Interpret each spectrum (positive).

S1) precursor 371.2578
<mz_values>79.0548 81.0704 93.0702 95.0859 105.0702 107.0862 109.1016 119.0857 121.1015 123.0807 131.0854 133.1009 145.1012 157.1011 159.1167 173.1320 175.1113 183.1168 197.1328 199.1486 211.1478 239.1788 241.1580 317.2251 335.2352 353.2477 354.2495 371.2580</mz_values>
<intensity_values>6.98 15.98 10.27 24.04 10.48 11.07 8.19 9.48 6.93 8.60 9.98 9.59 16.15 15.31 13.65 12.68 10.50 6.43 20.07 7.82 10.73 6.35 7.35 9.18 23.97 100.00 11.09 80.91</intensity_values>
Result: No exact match. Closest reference: Deoxycholic acid, CC(CCC(=O)O)C1CCC2C3CCC4CC(O)CCC4(C)C3CC(O)C12C ([M+H-H2O]+ 375.2894), shifted by -4.0313 (-H4). That gives C24H35O3+. The scaffold is a hypothesis. tR 199 s.

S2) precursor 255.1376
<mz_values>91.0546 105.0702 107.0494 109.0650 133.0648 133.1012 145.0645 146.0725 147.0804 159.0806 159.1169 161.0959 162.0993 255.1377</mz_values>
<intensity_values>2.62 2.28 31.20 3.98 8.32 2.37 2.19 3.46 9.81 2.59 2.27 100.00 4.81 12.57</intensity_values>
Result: Ion formula C17H19O2+; adduct and structure open. tR 248 s.

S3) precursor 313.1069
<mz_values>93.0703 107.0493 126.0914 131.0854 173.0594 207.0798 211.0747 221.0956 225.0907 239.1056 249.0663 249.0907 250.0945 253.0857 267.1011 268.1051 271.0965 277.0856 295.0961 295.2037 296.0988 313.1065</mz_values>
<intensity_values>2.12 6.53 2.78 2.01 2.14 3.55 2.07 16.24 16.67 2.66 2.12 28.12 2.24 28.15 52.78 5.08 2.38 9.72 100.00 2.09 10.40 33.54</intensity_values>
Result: Level 3: related to the [M+H]+ ion of Hydrangenol, O=C1OC(c2ccc(O)cc2)Cc2cccc(O)c21, with +C3H4O (+56.0262 Da). So [M+H]+ of C18H16O5. Treat the relationship as a lead only. tR 202 s.

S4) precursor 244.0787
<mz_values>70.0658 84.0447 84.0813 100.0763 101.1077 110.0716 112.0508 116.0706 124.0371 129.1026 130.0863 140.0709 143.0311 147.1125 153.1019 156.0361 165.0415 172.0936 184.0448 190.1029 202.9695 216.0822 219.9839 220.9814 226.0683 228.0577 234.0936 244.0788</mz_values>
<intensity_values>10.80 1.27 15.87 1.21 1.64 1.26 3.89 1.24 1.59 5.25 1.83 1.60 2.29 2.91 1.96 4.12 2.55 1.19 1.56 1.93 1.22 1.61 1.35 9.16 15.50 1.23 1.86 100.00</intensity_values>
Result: Ion C8H15NNaO6+, likely [M+Na]+ of C8H15NO6; structure open. Likely class: Organooxygen compounds. tR 16 s.
Possible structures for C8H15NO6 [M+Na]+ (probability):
23% CN(C=O)C1C(O)OC(CO)C(O)C1O
8% N-acetylglucosamine, CC(=O)NC1C(O)OC(CO)C(O)C1O
4% N-Acetyl-D-Mannosamine, CC(=O)NC(C=O)C(O)C(O)C(O)CO
65% something else

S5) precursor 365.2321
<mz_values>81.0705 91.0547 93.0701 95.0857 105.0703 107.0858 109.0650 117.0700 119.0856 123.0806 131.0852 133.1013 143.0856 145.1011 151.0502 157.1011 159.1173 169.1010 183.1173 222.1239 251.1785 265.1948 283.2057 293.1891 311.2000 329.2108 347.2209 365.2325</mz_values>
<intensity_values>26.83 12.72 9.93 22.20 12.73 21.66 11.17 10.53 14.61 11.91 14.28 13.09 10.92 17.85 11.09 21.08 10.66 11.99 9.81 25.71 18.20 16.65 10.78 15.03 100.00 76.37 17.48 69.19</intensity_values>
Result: Ion C21H33O5+, likely [M+H]+ of C21H32O5; structure open. tR 189 s.
Possible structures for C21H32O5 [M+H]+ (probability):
27% 3a,11b,21-Trihydroxy-20-oxo-5b-pregnan-18-al, CC12CCC(O)CC1CCC1C2C(O)CC2(C=O)C(C(=O)CO)CCC12
16% Tetrahydrocortisone, CC12CCC(O)CC1CCC1C2C(=O)CC2(C)C1CCC2(O)C(=O)CO
5% Tetrahydroaldosterone, CC12CCC(O)CC1CCC1C2C2CC3(C(O)O2)C(C(=O)CO)CCC13
52% something else

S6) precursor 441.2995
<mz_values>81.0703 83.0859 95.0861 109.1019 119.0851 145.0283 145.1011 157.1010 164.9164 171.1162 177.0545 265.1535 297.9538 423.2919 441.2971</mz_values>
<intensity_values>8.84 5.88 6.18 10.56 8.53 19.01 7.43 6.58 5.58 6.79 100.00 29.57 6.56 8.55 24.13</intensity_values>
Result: Tentative composition C28H41O4+. This ion alone may not settle the call. tR 231 s.

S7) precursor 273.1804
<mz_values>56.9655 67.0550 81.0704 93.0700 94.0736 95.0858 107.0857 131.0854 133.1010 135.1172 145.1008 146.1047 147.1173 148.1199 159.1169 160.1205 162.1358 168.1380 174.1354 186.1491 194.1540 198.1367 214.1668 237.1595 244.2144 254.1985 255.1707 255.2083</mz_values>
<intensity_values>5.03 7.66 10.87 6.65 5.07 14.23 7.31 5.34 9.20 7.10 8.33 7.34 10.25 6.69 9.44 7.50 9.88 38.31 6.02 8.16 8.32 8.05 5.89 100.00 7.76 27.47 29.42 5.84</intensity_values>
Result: Tentative composition C13H25N2O4+. tR 208 s.

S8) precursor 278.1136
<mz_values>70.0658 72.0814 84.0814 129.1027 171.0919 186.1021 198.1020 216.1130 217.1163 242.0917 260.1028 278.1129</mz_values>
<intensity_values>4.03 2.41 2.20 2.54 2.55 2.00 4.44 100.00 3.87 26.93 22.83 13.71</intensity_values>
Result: Ion C13H16N3O4+, likely [M+H]+ of C13H15N3O4; structure open. tR 135 s.

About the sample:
Sample origin: Rattus norvegicus
Instrument: Q Exactive
Preparation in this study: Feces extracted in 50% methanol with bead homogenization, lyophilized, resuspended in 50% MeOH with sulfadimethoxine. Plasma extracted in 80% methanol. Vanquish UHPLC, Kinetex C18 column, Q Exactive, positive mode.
Treatment: prebiotic diet (GOS and polydextrose)
Extract: methanol-water methanol-water (1:1)
Time: time point 4
Material: feces
Sleep: sleep deprivation
Method: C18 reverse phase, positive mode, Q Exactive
Strain: Sprague Dawley
Latitude and longitude as deposited: 42.06 N, 87.67 W
Study: ONR Primary - Stool and Plasma
Accession: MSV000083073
